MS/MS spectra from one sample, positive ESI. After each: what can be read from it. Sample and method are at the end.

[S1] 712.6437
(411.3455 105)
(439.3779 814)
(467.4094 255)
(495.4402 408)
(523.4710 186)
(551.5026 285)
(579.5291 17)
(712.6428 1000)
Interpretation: [M+NH4]+ of TG 40:0, C43H82O6 (rule-based lipid annotation). tR 567 s.

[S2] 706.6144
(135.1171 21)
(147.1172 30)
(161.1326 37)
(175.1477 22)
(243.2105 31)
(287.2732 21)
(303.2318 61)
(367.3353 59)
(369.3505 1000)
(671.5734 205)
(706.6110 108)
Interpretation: Lipid CE 20:4;O (C47H76O3, [M+NH4]+); chains and positions are not fixed. tR 550 s.

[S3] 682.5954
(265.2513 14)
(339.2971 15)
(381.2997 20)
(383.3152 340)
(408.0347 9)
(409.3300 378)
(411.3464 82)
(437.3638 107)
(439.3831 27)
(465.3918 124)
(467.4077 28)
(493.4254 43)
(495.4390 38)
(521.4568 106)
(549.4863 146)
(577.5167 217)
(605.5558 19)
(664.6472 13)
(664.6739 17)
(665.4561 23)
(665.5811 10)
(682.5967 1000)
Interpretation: triacylglycerol; TG 38:1; C41H76O6; [M+NH4]+. tR 527 s.

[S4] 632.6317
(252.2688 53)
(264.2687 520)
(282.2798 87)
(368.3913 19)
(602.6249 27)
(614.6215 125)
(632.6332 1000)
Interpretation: The ion is C42H82NO2+. Class: Sphingolipids. tR 531 s.

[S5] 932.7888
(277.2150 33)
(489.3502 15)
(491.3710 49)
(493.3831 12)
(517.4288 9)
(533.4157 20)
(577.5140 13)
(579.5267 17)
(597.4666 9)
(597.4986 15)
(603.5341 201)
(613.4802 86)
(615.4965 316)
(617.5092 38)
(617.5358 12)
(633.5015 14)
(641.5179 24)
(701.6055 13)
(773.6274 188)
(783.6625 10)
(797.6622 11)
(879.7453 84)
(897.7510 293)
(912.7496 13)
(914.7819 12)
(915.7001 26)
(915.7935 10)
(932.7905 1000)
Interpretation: Tentative composition C57H106NO8+. tR 530 s.

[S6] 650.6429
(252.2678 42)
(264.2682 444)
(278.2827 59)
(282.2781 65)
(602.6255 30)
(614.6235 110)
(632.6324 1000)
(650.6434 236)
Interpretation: Cer 18:1;O2/24:0, C42H83NO3, [M+H]+; ceramide by its class-specific fragments. Double-bond positions are not determined. tR 529 s.

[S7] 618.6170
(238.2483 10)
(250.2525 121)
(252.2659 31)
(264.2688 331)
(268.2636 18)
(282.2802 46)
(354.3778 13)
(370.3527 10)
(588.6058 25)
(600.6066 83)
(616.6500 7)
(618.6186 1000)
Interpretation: The ion is C41H80NO2+. Class: Sphingolipids. tR 521 s.

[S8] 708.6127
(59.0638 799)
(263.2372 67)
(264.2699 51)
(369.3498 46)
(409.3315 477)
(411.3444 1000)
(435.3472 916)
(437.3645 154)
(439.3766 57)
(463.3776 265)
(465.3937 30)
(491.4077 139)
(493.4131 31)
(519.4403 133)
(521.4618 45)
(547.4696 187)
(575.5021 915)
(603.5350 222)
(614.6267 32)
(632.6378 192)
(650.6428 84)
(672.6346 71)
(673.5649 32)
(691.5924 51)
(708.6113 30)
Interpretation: Lipid: TG 40:2 (C43H78O6, [M+NH4]+). Only the total of carbons and double bonds is known. tR 532 s.

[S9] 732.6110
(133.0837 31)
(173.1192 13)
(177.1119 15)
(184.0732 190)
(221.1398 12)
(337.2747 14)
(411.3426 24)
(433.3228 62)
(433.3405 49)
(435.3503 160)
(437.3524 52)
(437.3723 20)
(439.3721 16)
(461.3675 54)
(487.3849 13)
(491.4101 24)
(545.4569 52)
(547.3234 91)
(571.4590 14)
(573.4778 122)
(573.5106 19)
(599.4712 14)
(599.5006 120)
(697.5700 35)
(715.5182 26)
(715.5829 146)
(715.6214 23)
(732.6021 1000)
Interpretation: Precursor ion composition C45H82NO6+; no structure assigned. tR 521 s.

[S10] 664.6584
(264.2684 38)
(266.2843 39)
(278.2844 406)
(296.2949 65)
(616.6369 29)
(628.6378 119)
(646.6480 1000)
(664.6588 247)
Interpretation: C43H86NO3+; most likely C43H85NO3 as [M+H]+. No structure assigned. Class: Sphingolipids. tR 540 s.

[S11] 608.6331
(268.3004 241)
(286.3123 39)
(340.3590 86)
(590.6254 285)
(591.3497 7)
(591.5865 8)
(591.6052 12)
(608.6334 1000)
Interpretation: C40H82NO2+; most likely C40H81NO2 as [M+H]+. No structure assigned. Class: Fatty Acyls. tR 534 s.
Chance of each structure for C40H81NO2 [M+H]+: N-[(2S,3R)-3-hydroxyoctadecan-2-yl]docosanamide, CCCCCCCCCCCCCCCCCCCCCC(=O)NC(C)C(O)CCCCCCCCCCCCCCC: 0.30; CCCCCCCCCCCCCCCCCCCCCC(=O)NC(CO)CCCCCCCCCCCCCCCC (in silico): 0.05; something else: 0.65

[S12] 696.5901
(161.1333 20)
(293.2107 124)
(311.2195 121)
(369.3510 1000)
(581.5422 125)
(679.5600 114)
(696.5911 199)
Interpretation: C45H78NO4+; most likely C45H74O4 as [M+NH4]+. No structure assigned. Class: Steroids and steroid derivatives. tR 527 s.

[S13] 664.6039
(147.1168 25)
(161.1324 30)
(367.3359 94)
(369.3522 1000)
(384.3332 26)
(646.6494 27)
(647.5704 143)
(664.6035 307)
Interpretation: Lipid: CE 18:3 (C45H74O2, [M+NH4]+). The chain is known only by its carbons and double bonds. tR 549 s.

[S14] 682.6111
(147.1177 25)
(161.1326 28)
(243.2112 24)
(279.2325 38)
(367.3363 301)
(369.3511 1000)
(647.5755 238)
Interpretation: The ion is C45H80NO3+. Class: Steroids and steroid derivatives. tR 552 s.

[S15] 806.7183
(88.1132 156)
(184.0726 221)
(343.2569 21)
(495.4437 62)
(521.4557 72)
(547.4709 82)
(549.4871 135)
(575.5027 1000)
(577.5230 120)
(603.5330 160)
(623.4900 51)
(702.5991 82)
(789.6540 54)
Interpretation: C50H96NO6+; most likely C50H92O6 as [M+NH4]+. No structure assigned. Class: Glycerolipids. tR 554 s.

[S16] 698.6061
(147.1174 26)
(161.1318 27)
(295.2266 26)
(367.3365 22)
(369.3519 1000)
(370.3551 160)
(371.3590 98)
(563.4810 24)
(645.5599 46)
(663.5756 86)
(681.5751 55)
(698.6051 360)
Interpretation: C45H80NO4+; most likely C45H76O4 as [M+NH4]+. No structure assigned. Class: Steroids and steroid derivatives. tR 524 s.

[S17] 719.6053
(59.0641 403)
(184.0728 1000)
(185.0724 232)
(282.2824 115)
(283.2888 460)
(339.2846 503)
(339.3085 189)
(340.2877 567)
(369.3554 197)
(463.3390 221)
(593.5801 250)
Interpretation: [M+H]+ of SM 35:0;O2, C40H83N2O6P (rule-based lipid annotation). tR 529 s.

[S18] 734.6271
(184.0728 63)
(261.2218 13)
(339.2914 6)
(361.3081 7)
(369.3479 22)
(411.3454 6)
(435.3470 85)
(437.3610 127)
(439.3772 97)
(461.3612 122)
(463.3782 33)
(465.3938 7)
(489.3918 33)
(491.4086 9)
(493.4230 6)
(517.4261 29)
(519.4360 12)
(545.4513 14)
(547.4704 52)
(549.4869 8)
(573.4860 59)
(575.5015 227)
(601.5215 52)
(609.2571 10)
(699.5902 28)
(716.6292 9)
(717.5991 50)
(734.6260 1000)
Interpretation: [M+NH4]+ of TG 42:3, C45H80O6 (rule-based lipid annotation). Only the total of carbons and double bonds is known. tR 540 s.

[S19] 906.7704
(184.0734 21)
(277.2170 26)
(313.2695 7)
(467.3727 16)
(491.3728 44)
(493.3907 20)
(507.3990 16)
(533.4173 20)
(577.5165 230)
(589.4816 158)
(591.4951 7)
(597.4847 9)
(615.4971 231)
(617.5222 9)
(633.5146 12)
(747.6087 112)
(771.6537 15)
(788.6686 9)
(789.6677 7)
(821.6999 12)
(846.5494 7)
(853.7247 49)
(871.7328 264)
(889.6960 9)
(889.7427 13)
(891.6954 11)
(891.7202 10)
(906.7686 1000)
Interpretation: Formula only (level 4): ion C55H104NO8+; adduct uncertain. tR 528 s.

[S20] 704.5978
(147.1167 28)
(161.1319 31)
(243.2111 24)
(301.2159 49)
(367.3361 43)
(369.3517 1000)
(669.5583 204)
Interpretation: Lipid CE 20:5;O (C47H74O3, [M+NH4]+); chains and positions are not fixed. tR 537 s.

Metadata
Method: positive mode
Run type: pooled QC
Data set: Metabolomics Workbench ST000674 - GNPS - Bmal1-ethanol based diet and liver injury
